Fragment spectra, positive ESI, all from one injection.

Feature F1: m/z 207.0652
91.0547 | 15 = C7H7+ (loss of C4H4O4) / 93.0340 | 9 = C6H5O+ (loss of C5H6O3) / 106.0416 | 18 = C7H6O+• / 119.0493 | 21 = C8H7O+ (loss of C3H4O3) / 121.0649 | 28 = C8H9O+ (loss of C3H2O3) / 136.0519 | 9 = C8H8O2+• / 147.0440 | 24 = C9H7O2+ (loss of C2H4O2) / 149.0597 | 40 = C9H9O2+ (loss of C2H2O2) / 151.0753 | 17 = C9H11O2+ (loss of C2O2) / 164.0467 | 29 = C9H8O3+• / 177.0546 | 16 = C10H9O3+ (loss of CH2O) / 179.0702 | 32 = C10H11O3+ (loss of CO) / 192.0415 | 13 = C10H8O4+• / 207.0651 | 100 = C11H11O4+ (precursor)
Annotation: The ion is C11H11O4+. It comes off at 3.7 min.

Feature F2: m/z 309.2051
93.0703 | 25 = C7H9+ / 95.0859 | 28 = C7H11+ / 99.0444 | 65 = C5H7O2+ / 107.0858 | 32 = C8H11+ / 109.0650 | 35 = C7H9O+ / 123.0806 | 33 / 125.0962 | 37 / 127.1118 | 41 = C8H15O+ (loss of C10H14O3) / 163.1117 | 31 = C11H15O+ (loss of C7H14O3) / 205.1222 | 100 = C13H17O2+ (loss of C5H12O2) / 223.1326 | 79 = C13H19O3+ (loss of C5H10O) / 273.1855 | 26 = C18H25O2+ (loss of 2 H2O) / 291.1947 | 78 = C18H27O3+ (loss of H2O) / 309.2097 | 44 = C18H29O4+ (precursor)
Annotation: The ion is C18H29O4+. It comes off at 3.7 min.

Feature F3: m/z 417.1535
83.0861 | 16 = C6H11+ / 125.0962 | 20 / 167.0702 | 100 = C9H11O3+ / 173.0597 | 19 = C11H9O2+ / 175.0966 | 16 = C8H15O4+ / 181.0494 | 51 = C9H9O4+ / 189.1120 | 19 = C9H17O4+ / 191.0702 | 24 = C11H11O3+ / 213.1119 | 20 = C11H17O4+ / 227.1275 | 23 = C12H19O4+ (loss of C10H6O4) / 231.1262 | 19 / 245.1379 | 20 / 293.2111 | 16 / 401.2177 | 14
Annotation: The ion is C22H25O8+. It comes off at 3.8 min.
Possible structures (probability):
0.16 Ciwujiatone, COc1cc(C(=O)C2COC(c3cc(OC)c(O)c(OC)c3)C2CO)cc(OC)c1O as [M+H-H2O]+
0.04 COc1cc(C2OCC3C(c4cc(OC)c5c(c4)OCO5)OCC23)cc(OC)c1O as [M+H]+
0.80 not listed

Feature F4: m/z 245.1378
81.0705 | 13 = C6H9+ (loss of C6H12O5) / 83.0861 | 26 = C6H11+ (loss of C6H10O5) / 97.1016 | 85 = C7H13+ (loss of C5H8O5) / 107.0859 | 27 = C8H11+ (loss of C4H10O5) / 109.1016 | 13 = C8H13+ (loss of C4H8O5) / 124.0872 | 29 / 125.0962 | 100 / 170.0965 | 13 / 171.1013 | 23 = C9H15O3+ (loss of C3H6O2) / 189.1121 | 87 = C9H17O4+ (loss of C3H4O) / 226.1800 | 33 / 227.1315 | 12 / 227.1831 | 13 / 245.1380 | 76 = C12H21O5+ (precursor)
Annotation: Tentative composition C12H21O5+. It comes off at 3.8 min.

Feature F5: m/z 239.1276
105.0338 | 100 = C7H5O+ (loss of C6H14O3) / 106.0371 | 9 / 117.0912 | 5 = C6H13O2+ (loss of C7H6O2) / 163.0752 | 95 = C10H11O2+ (loss of C3H8O2) / 164.0786 | 12
Annotation: Likely formula C13H18O4 ([M+H]+, ion C13H19O4+). Likely class: Benzene and substituted derivatives. It comes off at 3.8 min.

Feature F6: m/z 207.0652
91.0547 | 14 = C7H7+ (loss of C4H4O4) / 93.0340 | 7 = C6H5O+ (loss of C5H6O3) / 106.0417 | 12 = C7H6O+• / 119.0494 | 22 = C8H7O+ (loss of C3H4O3) / 121.0649 | 21 = C8H9O+ (loss of C3H2O3) / 136.0519 | 7 = C8H8O2+• / 147.0440 | 24 = C9H7O2+ (loss of C2H4O2) / 149.0597 | 31 = C9H9O2+ (loss of C2H2O2) / 151.0753 | 17 = C9H11O2+ (loss of C2O2) / 164.0467 | 27 = C9H8O3+• / 177.0546 | 14 = C10H9O3+ (loss of CH2O) / 179.0702 | 35 = C10H11O3+ (loss of CO) / 192.0415 | 12 = C10H8O4+• / 207.0651 | 100 = C11H11O4+ (precursor)
Annotation: The ion is C11H11O4+. It comes off at 3.8 min.
Possible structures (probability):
0.07 4-(hydroxymethyl)-5,7-dimethoxy-3H-2-benzofuran-1-one, COc1cc(OC)c2c(c1CO)COC2=O as [M+H-H2O]+
0.04 5,7-dimethoxy-1-benzofuran-2-carbaldehyde, COc1cc(OC)c2oc(C=O)cc2c1 as [M+H]+
0.89 not listed

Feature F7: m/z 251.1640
81.0705 | 45 = C6H9+ (loss of C9H14O3) / 85.0653 | 49 = C5H9O+ (loss of C10H14O2) / 93.0704 | 71 = C7H9+ (loss of C8H14O3) / 95.0860 | 43 = C7H11+ (loss of C8H12O3) / 99.0445 | 52 = C5H7O2+ (loss of C10H16O) / 107.0859 | 47 = C8H11+ (loss of C7H12O3) / 109.0650 | 57 = C7H9O+ (loss of C8H14O2) / 123.0806 | 66 / 125.0963 | 100 / 133.1012 | 68 / 151.1117 | 49 = C10H15O+ (loss of C5H8O2) / 175.1117 | 52 = C12H15O+ (loss of C3H8O2) / 233.1535 | 46 = C15H21O2+ (loss of H2O) / 251.1634 | 83 = C15H23O3+ (precursor)
Annotation: The ion is C15H23O3+. It comes off at 3.9 min.

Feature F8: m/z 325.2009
81.0705 | 54 = C6H9+ / 83.0497 | 76 = C5H7O+ / 93.0704 | 61 = C7H9+ / 95.0859 | 75 = C7H11+ / 99.0445 | 100 = C5H7O2+ / 107.0858 | 73 = C8H11+ / 109.0664 | 53 / 109.1015 | 57 = C8H13+ / 123.0806 | 63 / 125.0962 | 66 / 149.0597 | 61 = C9H9O2+ (loss of C9H20O3) / 153.0909 | 59 = C9H13O2+ (loss of C9H16O3) / 289.1799 | 52 = C18H25O3+ (loss of 2 H2O) / 291.2000 | 60
Annotation: Likely formula C18H28O5 ([M+H]+, ion C18H29O5+). It comes off at 3.9 min.
Possible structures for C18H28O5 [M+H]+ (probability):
0.09 Hymeglusin, CC(=CC(=O)O)C=C(C)CC(C)CCCCC1OC(=O)C1CO
0.05 CC12CC3OCCCC3OC1CC1OC3CCCOC3CC1O2
0.86 not listed

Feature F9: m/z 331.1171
81.0704 | 8 = C6H9+ / 109.0664 | 10 / 125.0963 | 9 / 127.0770 | 8 / 137.0597 | 45 = C8H9O2+ (loss of C10H10O4) / 149.0617 | 13 / 167.0703 | 38 = C9H11O3+ (loss of C9H8O3) / 193.0495 | 30 = C10H9O4+ (loss of C8H10O2) / 211.0621 | 8 / 211.0784 | 9 / 251.1640 | 16 / 288.0987 | 13 = C16H16O5+• / 315.1862 | 9 / 331.1172 | 100 = C18H19O6+ (precursor)
Annotation: The ion is C18H19O6+. It comes off at 3.9 min.

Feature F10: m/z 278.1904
84.0814 | 7 = C5H10N+ (loss of C15H14) / 91.0547 | 28 = C7H7+ (loss of C13H17N) / 95.0860 | 5 / 105.0703 | 29 = C8H9+ (loss of C12H15N) / 117.0701 | 23 = C9H9+ (loss of C11H15N) / 149.0233 | 5 / 155.0855 | 7 = C12H11+ (loss of C8H13N) / 191.0854 | 13 = C15H11+ (loss of C5H13N) / 205.1009 | 5 = C16H13+ (loss of C4H11N) / 218.1090 | 6 = C17H14+• / 233.1324 | 39 = C18H17+ (loss of C2H7N) / 234.1356 | 9 / 251.0813 | 6 / 278.1902 | 100 = C20H24N+ (precursor)
Annotation: C20H23N, [M+H]+: Amitriptyline or an isomer (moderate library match). CN(C)CCC=C1c2ccccc2CCc2ccccc21. Compound class: Benzenoids > Dibenzocycloheptenes. It comes off at 3.9 min.

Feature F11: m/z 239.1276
81.0704 | 7 = C6H9+ (loss of C7H10O4) / 89.0604 | 6 = C4H9O2+ (loss of C9H10O2) / 93.0704 | 6 = C7H9+ (loss of C6H10O4) / 95.0497 | 7 = C6H7O+ (loss of C7H12O3) / 95.0860 | 8 = C7H11+ (loss of C6H8O4) / 105.0339 | 100 = C7H5O+ (loss of C6H14O3) / 106.0372 | 9 / 107.0858 | 7 = C8H11+ (loss of C5H8O4) / 109.0650 | 7 = C7H9O+ (loss of C6H10O3) / 123.0805 | 8 / 153.0911 | 8 = C9H13O2+ (loss of C4H6O2) / 163.0753 | 96 = C10H11O2+ (loss of C3H8O2) / 164.0787 | 13 / 239.1268 | 7 = C13H19O4+ (precursor)
Annotation: Likely formula C13H18O4 ([M+H]+, ion C13H19O4+). Likely class: Benzene and substituted derivatives. It comes off at 3.9 min.

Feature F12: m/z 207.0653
91.0547 | 13 = C7H7+ (loss of C4H4O4) / 93.0704 | 8 = C7H9+ (loss of C4H2O4) / 106.0417 | 11 = C7H6O+• / 119.0494 | 22 = C8H7O+ (loss of C3H4O3) / 121.0650 | 19 = C8H9O+ (loss of C3H2O3) / 136.0519 | 8 = C8H8O2+• / 147.0441 | 25 = C9H7O2+ (loss of C2H4O2) / 149.0597 | 30 = C9H9O2+ (loss of C2H2O2) / 151.0753 | 18 = C9H11O2+ (loss of C2O2) / 164.0468 | 27 = C9H8O3+• / 177.0546 | 14 = C10H9O3+ (loss of CH2O) / 179.0703 | 35 = C10H11O3+ (loss of CO) / 192.0416 | 12 = C10H8O4+• / 207.0652 | 100 = C11H11O4+ (precursor)
Annotation: The ion is C11H11O4+. It comes off at 3.9 min.
Possible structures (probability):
0.07 4-(hydroxymethyl)-5,7-dimethoxy-3H-2-benzofuran-1-one, COc1cc(OC)c2c(c1CO)COC2=O as [M+H-H2O]+
0.04 5,7-dimethoxy-1-benzofuran-2-carbaldehyde, COc1cc(OC)c2oc(C=O)cc2c1 as [M+H]+
0.89 not listed

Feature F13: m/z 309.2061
81.0705 | 36 = C6H9+ / 93.0704 | 33 = C7H9+ / 95.0860 | 44 = C7H11+ / 99.0445 | 100 = C5H7O2+ / 99.0809 | 35 = C6H11O+ / 107.0871 | 48 / 109.1015 | 34 = C8H13+ / 123.0807 | 46 / 125.0963 | 46 / 149.0961 | 32 = C10H13O+ (loss of C8H16O3) / 191.0338 | 34 / 275.2050 | 34 / 291.2002 | 52 / 293.2158 | 34
Annotation: The ion is C18H29O4+. It comes off at 3.9 min.

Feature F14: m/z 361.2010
85.0654 | 19 = C5H9O+ / 95.0497 | 18 = C6H7O+ / 95.0860 | 17 = C7H11+ / 107.0859 | 18 = C8H11+ / 167.0703 | 100 = C9H11O3+ (loss of C12H18O2) / 217.1223 | 17 = C14H17O2+ (loss of C7H12O3) / 259.1325 | 26 = C16H19O3+ (loss of C5H10O2) / 275.1277 | 22 = C16H19O4+ (loss of C5H10O) / 277.1431 | 29 = C16H21O4+ (loss of C5H8O) / 287.1276 | 23 = C17H19O4+ (loss of C4H10O) / 343.1902 | 79 = C21H27O4+ (loss of H2O) / 344.1935 | 23 / 345.2055 | 21 / 361.2000 | 39 = C21H29O5+ (precursor)
Annotation: The ion is C21H29O5+. It comes off at 4.0 min.

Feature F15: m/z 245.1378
81.0705 | 11 = C6H9+ (loss of C6H12O5) / 83.0861 | 23 = C6H11+ (loss of C6H10O5) / 97.1017 | 84 = C7H13+ (loss of C5H8O5) / 107.0859 | 27 = C8H11+ (loss of C4H10O5) / 109.1015 | 14 = C8H13+ (loss of C4H8O5) / 124.0872 | 30 / 125.0963 | 100 / 126.0997 | 11 / 135.0806 | 12 / 154.1226 | 17 / 171.1016 | 19 = C9H15O3+ (loss of C3H6O2) / 189.1121 | 88 = C9H17O4+ (loss of C3H4O) / 227.1272 | 11 = C12H19O4+ (loss of H2O) / 245.1379 | 75 = C12H21O5+ (precursor)
Annotation: The ion is C12H21O5+. It comes off at 4.0 min.

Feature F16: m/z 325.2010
81.0705 | 27 = C6H9+ / 93.0704 | 24 = C7H9+ / 95.0860 | 29 = C7H11+ / 99.0445 | 69 = C5H7O2+ / 107.0859 | 30 = C8H11+ / 111.0808 | 21 = C7H11O+ / 123.0806 | 31 / 125.0963 | 32 / 137.0598 | 22 = C8H9O2+ (loss of C10H20O3) / 137.0961 | 22 = C9H13O+ (loss of C9H16O4) / 143.0702 | 28 = C7H11O3+ (loss of C11H18O2) / 149.0597 | 100 = C9H9O2+ (loss of C9H20O3) / 289.1795 | 23 = C18H25O3+ (loss of 2 H2O) / 291.1952 | 32
Annotation: Likely formula C18H28O5 ([M+H]+, ion C18H29O5+). It comes off at 4.0 min.
Possible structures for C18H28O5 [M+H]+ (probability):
0.09 Hymeglusin, CC(=CC(=O)O)C=C(C)CC(C)CCCCC1OC(=O)C1CO
0.05 CC12CC3OCCCC3OC1CC1OC3CCCOC3CC1O2
0.86 not listed

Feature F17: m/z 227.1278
81.0705 | 14 = C6H9+ (loss of C6H10O4) / 83.0861 | 14 = C6H11+ (loss of C6H8O4) / 93.0704 | 13 = C7H9+ (loss of C5H10O4) / 95.0860 | 13 = C7H11+ (loss of C5H8O4) / 97.1016 | 36 = C7H13+ (loss of C5H6O4) / 107.0859 | 18 = C8H11+ (loss of C4H8O4) / 109.1015 | 70 = C8H13+ (loss of C4H6O4) / 119.0858 | 14 = C9H11+ (loss of C3H8O4) / 123.0807 | 13 / 125.0963 | 49 / 173.1196 | 18 / 189.1121 | 26 = C9H17O4+ (loss of C3H2) / 209.1568 | 14 / 227.1277 | 100 = C12H19O4+ (precursor)
Annotation: The ion is C12H19O4+. May be an in-source fragment. It comes off at 4.0 min.

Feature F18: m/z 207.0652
91.0547 | 13 = C7H7+ (loss of C4H4O4) / 93.0704 | 7 = C7H9+ (loss of C4H2O4) / 106.0417 | 11 = C7H6O+• / 119.0494 | 21 = C8H7O+ (loss of C3H4O3) / 121.0650 | 18 = C8H9O+ (loss of C3H2O3) / 136.0519 | 7 = C8H8O2+• / 147.0441 | 22 = C9H7O2+ (loss of C2H4O2) / 149.0597 | 27 = C9H9O2+ (loss of C2H2O2) / 151.0753 | 16 = C9H11O2+ (loss of C2O2) / 164.0467 | 24 = C9H8O3+• / 177.0546 | 12 = C10H9O3+ (loss of CH2O) / 179.0702 | 32 = C10H11O3+ (loss of CO) / 192.0416 | 11 = C10H8O4+• / 207.0652 | 100 = C11H11O4+ (precursor)
Annotation: The ion is C11H11O4+. It comes off at 4.0 min.

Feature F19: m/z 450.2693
97.1016 | 31 = C7H13+ / 107.0859 | 12 = C8H11+ / 125.0963 | 56 / 135.0805 | 8 / 171.1016 | 14 = C9H15O3+ / 183.1017 | 9 = C10H15O3+ / 189.1121 | 62 = C9H17O4+ / 227.1277 | 100 = C12H19O4+ / 228.1311 | 16 / 245.1382 | 99 = C12H21O5+ / 246.1416 | 16 / 397.2223 | 20 = C21H33O7+ (loss of 2 H2O + NH3) / 415.2325 | 54 = C21H35O8+ (loss of H2O + NH3) / 416.2362 | 15
Annotation: Tentative composition C21H40NO9+. It comes off at 4.0 min.

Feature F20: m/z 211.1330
81.0341 | 100 = C5H5O+ (loss of C7H14O2) / 81.0705 | 36 = C6H9+ (loss of C6H10O3) / 83.0498 | 35 = C5H7O+ (loss of C7H12O2) / 83.0861 | 49 = C6H11+ (loss of C6H8O3) / 91.0547 | 32 = C7H7+ (loss of C5H12O3) / 95.0496 | 49 = C6H7O+ (loss of C6H12O2) / 119.0858 | 29 = C9H11+ (loss of C3H8O3) / 133.1013 | 32 / 149.0598 | 39 = C9H9O2+ (loss of C3H10O) / 155.0339 | 32 / 157.1011 | 30 = C12H13+ (loss of 3 H2O) / 175.1118 | 33 = C12H15O+ (loss of 2 H2O) / 193.1224 | 78 = C12H17O2+ (loss of H2O) / 211.1323 | 42 = C12H19O3+ (precursor)
Annotation: The ion is C12H19O3+. It comes off at 4.1 min.

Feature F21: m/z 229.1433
81.0341 | 54 = C5H5O+ (loss of C7H16O3) / 81.0705 | 30 = C6H9+ (loss of C6H12O4) / 83.0862 | 63 = C6H11+ (loss of C6H10O4) / 95.0497 | 27 = C6H7O+ (loss of C6H14O3) / 95.0860 | 34 = C7H11+ (loss of C5H10O4) / 109.1016 | 79 = C8H13+ (loss of C4H8O4) / 111.0809 | 25 = C7H11O+ (loss of C5H10O3) / 119.0873 | 23 / 157.1013 | 20 = C12H13+ (loss of H8O4) / 175.1118 | 27 = C12H15O+ (loss of 3 H2O) / 193.1224 | 93 = C12H17O2+ (loss of 2 H2O) / 211.1328 | 100 = C12H19O3+ (loss of H2O) / 212.1395 | 20 / 229.1470 | 30
Annotation: The ion is C12H21O4+. It comes off at 4.1 min.

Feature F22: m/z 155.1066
81.0341 | 9 = C5H5O+ (loss of C4H10O) / 81.0705 | 10 = C6H9+ (loss of C3H6O2) / 93.0704 | 5 = C7H9+ (loss of C2H6O2) / 95.0496 | 12 = C6H7O+ (loss of C3H8O) / 95.0860 | 14 = C7H11+ (loss of C2H4O2) / 99.0445 | 5 = C5H7O2+ (loss of C4H8) / 109.1015 | 100 = C8H13+ (loss of CH2O2) / 110.1048 | 11 / 137.0961 | 13 = C9H13O+ (loss of H2O)
Annotation: The ion is C9H15O2+. It comes off at 4.1 min.

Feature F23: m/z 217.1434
79.0549 | 10 = C6H7+ (loss of C5H14O4) / 81.0706 | 7 = C6H9+ (loss of C5H12O4) / 83.0862 | 21 = C6H11+ (loss of C5H10O4) / 93.0704 | 11 = C7H9+ (loss of C4H12O4) / 97.1017 | 79 = C7H13+ (loss of C4H8O4) / 107.0859 | 39 = C8H11+ (loss of C3H10O4) / 125.0963 | 100 / 126.0997 | 9 / 135.0805 | 26 / 153.0910 | 24 = C9H13O2+ (loss of C2H8O2) / 159.1169 | 6 / 171.1380 | 10 = C10H19O2+ (loss of CH2O2) / 189.1117 | 6 = C9H17O4+ (loss of C2H4) / 217.1429 | 41 = C11H21O4+ (precursor)
Annotation: The ion is C11H21O4+. It comes off at 4.1 min.

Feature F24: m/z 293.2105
81.0705 | 19 = C6H9+ / 93.0704 | 17 = C7H9+ / 95.0496 | 36 = C6H7O+ (loss of C12H22O2) / 95.0860 | 23 = C7H11+ (loss of C11H18O3) / 99.0809 | 21 = C6H11O+ (loss of C12H18O2) / 107.0859 | 24 = C8H11+ (loss of C10H18O3) / 109.1015 | 15 = C8H13+ (loss of C10H16O3) / 119.0857 | 15 = C9H11+ (loss of C9H18O3) / 123.0806 | 17 / 149.0961 | 16 = C10H13O+ (loss of C8H16O2) / 151.1118 | 49 = C10H15O+ (loss of C8H14O2) / 163.1117 | 17 = C11H15O+ (loss of C7H14O2) / 275.2052 | 22 / 293.2107 | 100 = C18H29O3+ (precursor)
Annotation: The ion is C18H29O3+. It comes off at 4.1 min.

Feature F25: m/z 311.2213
81.0715 | 19 / 93.0715 | 20 / 95.0871 | 26 / 99.0809 | 33 = C6H11O+ / 107.0858 | 25 = C8H11+ / 109.1015 | 32 = C8H13+ / 125.0963 | 23 / 137.0961 | 19 = C9H13O+ (loss of C9H18O3) / 139.1117 | 30 = C9H15O+ (loss of C9H16O3) / 151.1118 | 32 = C10H15O+ (loss of C8H16O3) / 155.1066 | 26 = C9H15O2+ (loss of C9H16O2) / 275.2003 | 36 = C18H27O2+ (loss of 2 H2O) / 293.2108 | 100 = C18H29O3+ (loss of H2O) / 294.2142 | 26
Annotation: The ion is C18H31O4+. It comes off at 4.1 min.

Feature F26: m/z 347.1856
173.1196 | 36 / 211.1326 | 33 = C12H19O3+ (loss of C8H8O2) / 217.0871 | 32 / 217.1221 | 77 = C14H17O2+ (loss of C6H10O3) / 235.1327 | 94 = C14H19O3+ (loss of C6H8O2) / 259.1328 | 83 = C16H19O3+ (loss of C4H8O2) / 269.1171 | 30 = C17H17O3+ (loss of C3H10O2) / 287.1276 | 45 = C17H19O4+ (loss of C3H8O) / 293.2109 | 34 / 305.1382 | 54 = C17H21O5+ (loss of C3H6) / 311.1639 | 51 = C20H23O3+ (loss of 2 H2O) / 329.1744 | 100 = C20H25O4+ (loss of H2O) / 330.1774 | 26 / 347.1840 | 55 = C20H27O5+ (precursor)
Annotation: The ion is C20H27O5+. It comes off at 4.1 min.

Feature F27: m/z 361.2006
85.0653 | 42 = C5H9O+ / 191.0701 | 25 = C11H11O3+ (loss of C10H18O2) / 209.0806 | 32 = C11H13O4+ (loss of C10H16O) / 217.1222 | 42 = C14H17O2+ (loss of C7H12O3) / 259.1327 | 61 = C16H19O3+ (loss of C5H10O2) / 265.1435 | 21 = C15H21O4+ (loss of C6H8O) / 275.1275 | 27 = C16H19O4+ (loss of C5H10O) / 277.1434 | 28 = C16H21O4+ (loss of C5H8O) / 287.1275 | 34 = C17H19O4+ (loss of C4H10O) / 293.1378 | 44 = C16H21O5+ (loss of C5H8) / 325.1791 | 27 = C21H25O3+ (loss of 2 H2O) / 343.1900 | 100 = C21H27O4+ (loss of H2O) / 344.1931 | 32 / 361.2001 | 40 = C21H29O5+ (precursor)
Annotation: The ion is C21H29O5+. It comes off at 4.1 min.

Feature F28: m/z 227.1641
81.0705 | 15 = C6H9+ (loss of C7H14O3) / 83.0861 | 11 = C6H11+ (loss of C7H12O3) / 85.0654 | 11 = C5H9O+ (loss of C8H14O2) / 93.0713 | 11 / 95.0496 | 100 = C6H7O+ (loss of C7H16O2) / 95.0860 | 26 = C7H11+ (loss of C6H12O3) / 97.1016 | 10 = C7H13+ (loss of C6H10O3) / 107.0859 | 10 = C8H11+ (loss of C5H12O3) / 109.1015 | 38 = C8H13+ (loss of C5H10O3) / 123.0806 | 10 / 125.0962 | 14 / 151.1117 | 71 = C10H15O+ (loss of C3H8O2) / 175.1482 | 14 / 209.1534 | 22 = C13H21O2+ (loss of H2O)
Annotation: The ion is C13H23O3+. It comes off at 4.2 min.

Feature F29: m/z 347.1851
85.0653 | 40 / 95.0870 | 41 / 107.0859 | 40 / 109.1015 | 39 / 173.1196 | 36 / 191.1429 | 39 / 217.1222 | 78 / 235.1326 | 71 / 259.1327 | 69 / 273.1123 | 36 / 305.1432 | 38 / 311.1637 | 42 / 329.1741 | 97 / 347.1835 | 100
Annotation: No annotation. It comes off at 4.2 min.

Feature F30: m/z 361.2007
85.0654 | 36 = C5H9O+ / 93.0704 | 25 = C7H9+ / 95.0860 | 35 = C7H11+ / 107.0871 | 34 / 125.0962 | 27 / 167.0703 | 59 = C9H11O3+ (loss of C12H18O2) / 217.1221 | 36 = C14H17O2+ (loss of C7H12O3) / 259.1327 | 49 = C16H19O3+ (loss of C5H10O2) / 275.1281 | 31 = C16H19O4+ (loss of C5H10O) / 277.1432 | 38 = C16H21O4+ (loss of C5H8O) / 287.1276 | 29 = C17H19O4+ (loss of C4H10O) / 343.1900 | 100 = C21H27O4+ (loss of H2O) / 344.1930 | 34 / 361.2057 | 48
Annotation: The ion is C21H29O5+. It comes off at 4.2 min.

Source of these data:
Listed for the study as a whole: Homo sapiens, environmental samples
Acquired on: Orbitrap (Q-Exactive)
Preparation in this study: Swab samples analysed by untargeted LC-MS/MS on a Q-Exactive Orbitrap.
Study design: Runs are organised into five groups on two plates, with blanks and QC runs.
Material: swab
Repository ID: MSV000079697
